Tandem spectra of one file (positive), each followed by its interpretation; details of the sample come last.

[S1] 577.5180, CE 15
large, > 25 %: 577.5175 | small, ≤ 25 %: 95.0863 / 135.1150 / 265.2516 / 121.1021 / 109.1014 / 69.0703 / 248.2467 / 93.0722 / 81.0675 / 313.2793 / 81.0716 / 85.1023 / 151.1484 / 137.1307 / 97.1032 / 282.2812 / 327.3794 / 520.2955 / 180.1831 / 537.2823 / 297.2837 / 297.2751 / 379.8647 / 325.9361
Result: Composition C37H69O4+; not identified further. (p = 0.92). Observed at 850 s.
Assigned peaks: m/z 69.0703 C5H9+ | m/z 85.1023 C6H13+ | m/z 95.0863 C7H11+ | m/z 109.1014 C8H13+ | m/z 121.1021 C9H13+ | m/z 135.1150 C10H15+ | m/z 137.1307 C10H17+ | m/z 151.1484 C11H19+ | m/z 265.2516 C18H33O+ | m/z 297.2751 C19H37O2+ | m/z 577.5175 C37H69O4+ (precursor)

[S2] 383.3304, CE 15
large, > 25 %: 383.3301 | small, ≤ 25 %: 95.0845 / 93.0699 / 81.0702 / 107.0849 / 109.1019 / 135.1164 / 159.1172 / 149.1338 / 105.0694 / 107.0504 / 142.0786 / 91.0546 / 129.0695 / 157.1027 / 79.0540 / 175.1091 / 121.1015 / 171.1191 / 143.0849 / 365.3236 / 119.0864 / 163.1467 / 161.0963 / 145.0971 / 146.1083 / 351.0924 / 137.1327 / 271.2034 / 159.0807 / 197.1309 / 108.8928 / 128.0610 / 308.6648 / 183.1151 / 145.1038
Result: Composition C27H43O+; not identified further. (p = 0.98). Observed at 851 s.
Chance of each structure: CC(C)CCCC(C)C1CCC2C3=CC(=O)C45CC4CCC5(C)C3CCC21C as [M+H]+, p=0.08 | CC(C)CCCC(C)C1CCC2C3C=CC4CC(=O)C=CC4(C)C3CCC12C as [M+H]+, p=0.07 | alfacalcidol, C=C1C(=CC=C2CCCC3(C)C2CCC3C(C)CCCC(C)C)CC(O)CC1O as [M+H-H2O]+, p=0.04 | 3,5-cholestadien-7-one, CC(C)CCCC(C)C1CCC2C3C(=O)C=C4C=CCCC4(C)C3CCC12C as [M+H]+, p=0.04 | something else, p=0.77
Assigned peaks: m/z 79.0540 C6H7+ | m/z 81.0702 C6H9+ | m/z 91.0546 C7H7+ | m/z 93.0699 C7H9+ | m/z 95.0845 C7H11+ | m/z 105.0694 C8H9+ | m/z 107.0504 C7H7O+ | m/z 107.0849 C8H11+ | m/z 109.1019 C8H13+ | m/z 119.0864 C9H11+ | m/z 121.1015 C9H13+ | m/z 129.0695 C10H9+ | m/z 135.1164 C10H15+ | m/z 137.1327 C10H17+ | m/z 143.0849 C11H11+ | m/z 159.0807 C11H11O+ | m/z 159.1172 C12H15+ | m/z 161.0963 C11H13O+ | m/z 163.1467 C12H19+ | m/z 175.1091 C12H15O+ | m/z 183.1151 C14H15+ | m/z 197.1309 C15H17+ loss of C12H26O | m/z 271.2034 C19H27O+ loss of C8H16 | m/z 383.3301 C27H43O+ (precursor)

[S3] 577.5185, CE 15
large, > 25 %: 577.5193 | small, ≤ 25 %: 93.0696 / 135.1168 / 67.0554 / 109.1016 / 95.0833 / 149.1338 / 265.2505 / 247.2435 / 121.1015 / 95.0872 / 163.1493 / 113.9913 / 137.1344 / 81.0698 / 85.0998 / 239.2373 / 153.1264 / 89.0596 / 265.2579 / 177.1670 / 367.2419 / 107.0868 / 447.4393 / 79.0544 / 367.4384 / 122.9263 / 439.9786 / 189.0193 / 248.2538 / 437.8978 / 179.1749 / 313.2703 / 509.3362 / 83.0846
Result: Composition C37H69O4+; not identified further. (p = 0.95). Observed at 853 s.
Assigned peaks: m/z 67.0554 C5H7+ | m/z 79.0544 C6H7+ | m/z 81.0698 C6H9+ | m/z 83.0846 C6H11+ | m/z 85.0998 C6H13+ | m/z 93.0696 C7H9+ | m/z 95.0833 C7H11+ | m/z 107.0868 C8H11+ | m/z 109.1016 C8H13+ | m/z 121.1015 C9H13+ | m/z 135.1168 C10H15+ | m/z 153.1264 C10H17O+ | m/z 163.1493 C12H19+ | m/z 239.2373 C16H31O+ | m/z 247.2435 C18H31+ | m/z 265.2505 C18H33O+ | m/z 313.2703 C19H37O3+ | m/z 577.5193 C37H69O4+ (precursor)

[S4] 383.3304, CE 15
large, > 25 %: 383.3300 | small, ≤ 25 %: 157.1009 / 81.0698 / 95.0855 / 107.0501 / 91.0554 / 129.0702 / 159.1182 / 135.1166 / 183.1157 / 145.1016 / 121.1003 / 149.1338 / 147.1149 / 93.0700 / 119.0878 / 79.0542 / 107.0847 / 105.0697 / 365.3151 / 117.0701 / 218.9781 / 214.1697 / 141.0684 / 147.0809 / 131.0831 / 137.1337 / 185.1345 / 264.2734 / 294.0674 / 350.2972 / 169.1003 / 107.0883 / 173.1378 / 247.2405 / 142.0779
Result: Composition C27H43O+; not identified further. (p = 1.00). Observed at 854 s.
Chance of each structure: alfacalcidol, C=C1C(=CC=C2CCCC3(C)C2CCC3C(C)CCCC(C)C)CC(O)CC1O as [M+H-H2O]+, p=0.39 | CC(C)CCCC(C)C1CCC2C3=CC=C4CC(=O)CCC4(C)C3CCC21C as [M+H]+, p=0.10 | 3,5-cholestadien-7-one, CC(C)CCCC(C)C1CCC2C3C(=O)C=C4C=CCCC4(C)C3CCC12C as [M+H]+, p=0.08 | C=C1CCC(O)(O)CC1=CC=C1CCCC2(C)C1CCC2C(C)CCCC(C)C as [M+H-H2O]+, p=0.04 | something else, p=0.39
Assigned peaks: m/z 79.0542 C6H7+ | m/z 81.0698 C6H9+ | m/z 91.0554 C7H7+ | m/z 93.0700 C7H9+ | m/z 95.0855 C7H11+ | m/z 105.0697 C8H9+ | m/z 107.0501 C7H7O+ | m/z 107.0847 C8H11+ | m/z 117.0701 C9H9+ | m/z 121.1003 C9H13+ | m/z 129.0702 C10H9+ | m/z 131.0831 C10H11+ | m/z 135.1166 C10H15+ | m/z 137.1337 C10H17+ | m/z 141.0684 C11H9+ | m/z 145.1016 C11H13+ | m/z 147.0809 C10H11O+ | m/z 147.1149 C11H15+ | m/z 149.1338 C11H17+ | m/z 157.1009 C12H13+ | m/z 169.1003 C13H13+ | m/z 183.1157 C14H15+ | m/z 247.2405 C18H31+ loss of C9H12O | m/z 365.3151 C27H41+ loss of H2O | m/z 383.3300 C27H43O+ (precursor)

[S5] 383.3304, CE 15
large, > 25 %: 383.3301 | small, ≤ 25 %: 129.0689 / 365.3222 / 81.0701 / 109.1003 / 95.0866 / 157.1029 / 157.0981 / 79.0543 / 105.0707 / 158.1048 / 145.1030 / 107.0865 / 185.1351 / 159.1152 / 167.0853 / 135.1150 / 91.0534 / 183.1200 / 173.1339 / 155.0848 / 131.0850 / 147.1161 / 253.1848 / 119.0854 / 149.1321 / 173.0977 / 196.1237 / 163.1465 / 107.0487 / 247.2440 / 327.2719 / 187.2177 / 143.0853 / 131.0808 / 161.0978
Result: Composition C27H43O+; not identified further. Class: Steroids and steroid derivatives. (p = 0.97). Observed at 856 s.
Chance of each structure: cholest-5-ene-3beta,7alpha,26-triol, CC(CO)CCCC(C)C1CCC2C3C(O)C=C4CC(O)CCC4(C)C3CCC12C as [M+H-2H2O]+, p=0.06 | CC(C)CCCC(C)C1CCC2C3=CC=C4CC(O)C=CC4(C)C3CCC21C as [M+H]+, p=0.06 | 7-dehydrodesmosterol, CC(C)=CCCC(C)C1CCC2C3=CC=C4CC(O)CCC4(C)C3CCC21C as [M+H]+, p=0.05 | alfacalcidol, C=C1C(=CC=C2CCCC3(C)C2CCC3C(C)CCCC(C)C)CC(O)CC1O as [M+H-H2O]+, p=0.04 | something else, p=0.79
Assigned peaks: m/z 79.0543 C6H7+ | m/z 81.0701 C6H9+ | m/z 91.0534 C7H7+ | m/z 95.0866 C7H11+ | m/z 105.0707 C8H9+ | m/z 107.0487 C7H7O+ | m/z 107.0865 C8H11+ | m/z 109.1003 C8H13+ | m/z 119.0854 C9H11+ | m/z 129.0689 C10H9+ | m/z 131.0850 C10H11+ | m/z 135.1150 C10H15+ | m/z 143.0853 C11H11+ | m/z 147.1161 C11H15+ | m/z 149.1321 C11H17+ | m/z 155.0848 C12H11+ | m/z 159.1152 C12H15+ | m/z 163.1465 C12H19+ | m/z 167.0853 C13H11+ | m/z 247.2440 C18H31+ loss of C9H12O | m/z 365.3222 C27H41+ loss of H2O | m/z 383.3301 C27H43O+ (precursor)

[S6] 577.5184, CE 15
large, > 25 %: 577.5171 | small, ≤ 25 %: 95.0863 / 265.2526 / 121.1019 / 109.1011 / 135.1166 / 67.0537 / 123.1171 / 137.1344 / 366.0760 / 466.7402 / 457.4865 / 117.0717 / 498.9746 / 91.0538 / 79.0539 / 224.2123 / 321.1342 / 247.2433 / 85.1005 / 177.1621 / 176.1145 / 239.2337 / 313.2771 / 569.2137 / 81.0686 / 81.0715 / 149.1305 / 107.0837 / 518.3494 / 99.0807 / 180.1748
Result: Composition C37H69O4+; not identified further. (p = 0.95). Observed at 856 s.
Assigned peaks: m/z 67.0537 C5H7+ | m/z 79.0539 C6H7+ | m/z 81.0686 C6H9+ | m/z 85.1005 C6H13+ | m/z 91.0538 C7H7+ | m/z 95.0863 C7H11+ | m/z 99.0807 C6H11O+ | m/z 107.0837 C8H11+ | m/z 109.1011 C8H13+ | m/z 121.1019 C9H13+ | m/z 123.1171 C9H15+ | m/z 135.1166 C10H15+ | m/z 149.1305 C11H17+ | m/z 177.1621 C13H21+ | m/z 239.2337 C16H31O+ | m/z 247.2433 C18H31+ | m/z 265.2526 C18H33O+ | m/z 577.5171 C37H69O4+ (precursor)

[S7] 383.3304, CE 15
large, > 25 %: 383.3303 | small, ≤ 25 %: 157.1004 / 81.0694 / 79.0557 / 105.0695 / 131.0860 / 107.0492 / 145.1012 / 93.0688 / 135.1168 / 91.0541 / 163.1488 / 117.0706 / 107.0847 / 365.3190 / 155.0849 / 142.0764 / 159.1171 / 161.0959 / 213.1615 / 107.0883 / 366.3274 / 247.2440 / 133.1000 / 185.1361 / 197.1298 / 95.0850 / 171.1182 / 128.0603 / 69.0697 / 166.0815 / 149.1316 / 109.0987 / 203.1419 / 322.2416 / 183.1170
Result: Composition C27H43O+; not identified further. (p = 1.00). Observed at 856 s.
Chance of each structure: alfacalcidol, C=C1C(=CC=C2CCCC3(C)C2CCC3C(C)CCCC(C)C)CC(O)CC1O as [M+H-H2O]+, p=0.30 | CC(C)CCCC(C)C1CCC2C3=CC=C4CC(=O)CCC4(C)C3CCC21C as [M+H]+, p=0.12 | 3,5-cholestadien-7-one, CC(C)CCCC(C)C1CCC2C3C(=O)C=C4C=CCCC4(C)C3CCC12C as [M+H]+, p=0.08 | C=C1CC(O)C(O)CC1=CC=C1CCCC2(C)C1CCC2C(C)CCCC(C)C as [M+H-H2O]+, p=0.04 | C=C1C=CC(O)CC1=CC=C1CCCC2(C)C1CCC2C(C)CCCC(C)C as [M+H]+ (in silico), p=0.03 | something else, p=0.43
Assigned peaks: m/z 69.0697 C5H9+ | m/z 79.0557 C6H7+ | m/z 81.0694 C6H9+ | m/z 91.0541 C7H7+ | m/z 93.0688 C7H9+ | m/z 95.0850 C7H11+ | m/z 105.0695 C8H9+ | m/z 107.0492 C7H7O+ | m/z 107.0847 C8H11+ | m/z 117.0706 C9H9+ | m/z 131.0860 C10H11+ | m/z 133.1000 C10H13+ | m/z 135.1168 C10H15+ | m/z 145.1012 C11H13+ | m/z 149.1316 C11H17+ | m/z 155.0849 C12H11+ | m/z 157.1004 C12H13+ | m/z 159.1171 C12H15+ | m/z 161.0959 C11H13O+ | m/z 163.1488 C12H19+ | m/z 171.1182 C13H15+ | m/z 183.1170 C14H15+ | m/z 197.1298 C15H17+ loss of C12H26O | m/z 203.1419 C14H19O+ loss of C13H24 | m/z 213.1615 C16H21+ loss of C11H22O | m/z 365.3190 C27H41+ loss of H2O | m/z 383.3303 C27H43O+ (precursor)

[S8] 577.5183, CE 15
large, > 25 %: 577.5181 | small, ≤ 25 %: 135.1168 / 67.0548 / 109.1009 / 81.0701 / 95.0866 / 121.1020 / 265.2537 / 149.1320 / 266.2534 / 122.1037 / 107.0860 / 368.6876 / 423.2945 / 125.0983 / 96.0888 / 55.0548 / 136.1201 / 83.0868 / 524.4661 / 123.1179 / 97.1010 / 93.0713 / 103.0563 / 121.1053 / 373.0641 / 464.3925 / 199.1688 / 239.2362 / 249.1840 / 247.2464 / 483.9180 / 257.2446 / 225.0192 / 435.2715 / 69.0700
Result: Composition C37H69O4+; not identified further. (p = 0.94). Observed at 859 s.
Assigned peaks: m/z 55.0548 C4H7+ | m/z 67.0548 C5H7+ | m/z 69.0700 C5H9+ | m/z 81.0701 C6H9+ | m/z 83.0868 C6H11+ | m/z 93.0713 C7H9+ | m/z 95.0866 C7H11+ | m/z 97.1010 C7H13+ | m/z 107.0860 C8H11+ | m/z 109.1009 C8H13+ | m/z 121.1020 C9H13+ | m/z 123.1179 C9H15+ | m/z 135.1168 C10H15+ | m/z 149.1320 C11H17+ | m/z 199.1688 C12H23O2+ | m/z 239.2362 C16H31O+ | m/z 249.1840 C16H25O2+ | m/z 257.2446 C16H33O2+ | m/z 265.2537 C18H33O+ | m/z 577.5181 C37H69O4+ (precursor)

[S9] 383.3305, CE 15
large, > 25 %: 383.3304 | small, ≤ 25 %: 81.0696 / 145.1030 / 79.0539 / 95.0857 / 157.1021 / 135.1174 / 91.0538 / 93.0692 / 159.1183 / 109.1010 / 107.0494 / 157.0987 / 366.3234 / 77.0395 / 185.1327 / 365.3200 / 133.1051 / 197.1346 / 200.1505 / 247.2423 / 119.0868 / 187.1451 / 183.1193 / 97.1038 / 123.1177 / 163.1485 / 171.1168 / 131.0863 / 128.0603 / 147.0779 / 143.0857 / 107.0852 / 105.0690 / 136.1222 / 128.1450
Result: Composition C27H43O+; not identified further. (p = 0.97). Observed at 860 s.
Chance of each structure: Cholest-4,6-Dien-3-One, CC(C)CCCC(C)C1CCC2C3C=CC4=CC(=O)CCC4(C)C3CCC12C as [M+H]+, p=0.32 | 3,5-cholestadien-7-one, CC(C)CCCC(C)C1CCC2C3C(=O)C=C4C=CCCC4(C)C3CCC12C as [M+H]+, p=0.09 | alfacalcidol, C=C1C(=CC=C2CCCC3(C)C2CCC3C(C)CCCC(C)C)CC(O)CC1O as [M+H-H2O]+, p=0.05 | CC(C)CCCC(C)C1CCC2C3C(C=O)=C4C=CCCC4(C)C3CCC12C as [M+H]+, p=0.04 | something else, p=0.50
Assigned peaks: m/z 77.0395 C6H5+ | m/z 79.0539 C6H7+ | m/z 81.0696 C6H9+ | m/z 91.0538 C7H7+ | m/z 93.0692 C7H9+ | m/z 95.0857 C7H11+ | m/z 105.0690 C8H9+ | m/z 107.0494 C7H7O+ | m/z 107.0852 C8H11+ | m/z 109.1010 C8H13+ | m/z 119.0868 C9H11+ | m/z 123.1177 C9H15+ | m/z 131.0863 C10H11+ | m/z 135.1174 C10H15+ | m/z 143.0857 C11H11+ | m/z 157.0987 C12H13+ | m/z 157.1021 C12H13+ | m/z 163.1485 C12H19+ | m/z 171.1168 C13H15+ | m/z 185.1327 C14H17+ loss of C13H26O | m/z 187.1451 C14H19+ loss of C13H24O | m/z 247.2423 C18H31+ loss of C9H12O | m/z 365.3200 C27H41+ loss of H2O | m/z 383.3304 C27H43O+ (precursor)

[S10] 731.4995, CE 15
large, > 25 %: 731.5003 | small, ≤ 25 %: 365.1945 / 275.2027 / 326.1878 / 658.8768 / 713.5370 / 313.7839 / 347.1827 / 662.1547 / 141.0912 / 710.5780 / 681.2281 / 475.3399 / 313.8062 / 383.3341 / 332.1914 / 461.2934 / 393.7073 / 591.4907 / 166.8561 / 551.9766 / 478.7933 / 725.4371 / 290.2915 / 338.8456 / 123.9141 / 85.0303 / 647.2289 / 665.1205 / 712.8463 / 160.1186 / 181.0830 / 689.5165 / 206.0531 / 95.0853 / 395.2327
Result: Unassigned. Observed at 861 s.

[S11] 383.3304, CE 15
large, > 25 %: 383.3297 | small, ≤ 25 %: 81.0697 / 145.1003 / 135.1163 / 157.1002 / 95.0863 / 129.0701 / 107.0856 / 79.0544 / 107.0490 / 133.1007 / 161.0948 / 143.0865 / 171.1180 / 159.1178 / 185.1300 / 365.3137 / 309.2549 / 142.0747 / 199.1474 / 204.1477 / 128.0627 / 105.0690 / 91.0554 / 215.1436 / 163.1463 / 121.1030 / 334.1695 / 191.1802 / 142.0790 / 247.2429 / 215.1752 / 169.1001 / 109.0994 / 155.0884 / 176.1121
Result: Composition C27H43O+; not identified further. (p = 0.97). Observed at 862 s.
Chance of each structure: CC(C)CCCC(C)C1CCC2C3=CC(=O)C45CC4CCC5(C)C3CCC21C as [M+H]+, p=0.08 | 3,5-cholestadien-7-one, CC(C)CCCC(C)C1CCC2C3C(=O)C=C4C=CCCC4(C)C3CCC12C as [M+H]+, p=0.07 | alfacalcidol, C=C1C(=CC=C2CCCC3(C)C2CCC3C(C)CCCC(C)C)CC(O)CC1O as [M+H-H2O]+, p=0.05 | CC(C)CCCC(C)C1CCC2C3=CC=C4CC(=O)CCC4(C)C3CCC21C as [M+H]+, p=0.05 | something else, p=0.75
Assigned peaks: m/z 79.0544 C6H7+ | m/z 81.0697 C6H9+ | m/z 91.0554 C7H7+ | m/z 95.0863 C7H11+ | m/z 105.0690 C8H9+ | m/z 107.0490 C7H7O+ | m/z 107.0856 C8H11+ | m/z 109.0994 C8H13+ | m/z 129.0701 C10H9+ | m/z 133.1007 C10H13+ | m/z 135.1163 C10H15+ | m/z 143.0865 C11H11+ | m/z 145.1003 C11H13+ | m/z 157.1002 C12H13+ | m/z 159.1178 C12H15+ | m/z 161.0948 C11H13O+ | m/z 163.1463 C12H19+ | m/z 169.1001 C13H13+ | m/z 171.1180 C13H15+ | m/z 185.1300 C14H17+ loss of C13H26O | m/z 191.1802 C14H23+ loss of C13H20O | m/z 199.1474 C15H19+ loss of C12H24O | m/z 215.1436 C15H19O+ loss of C12H24 | m/z 247.2429 C18H31+ loss of C9H12O | m/z 309.2549 C23H33+ loss of C4H10O | m/z 383.3297 C27H43O+ (precursor)

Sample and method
Mass spectrometer: Waters SYNAPT G2-S
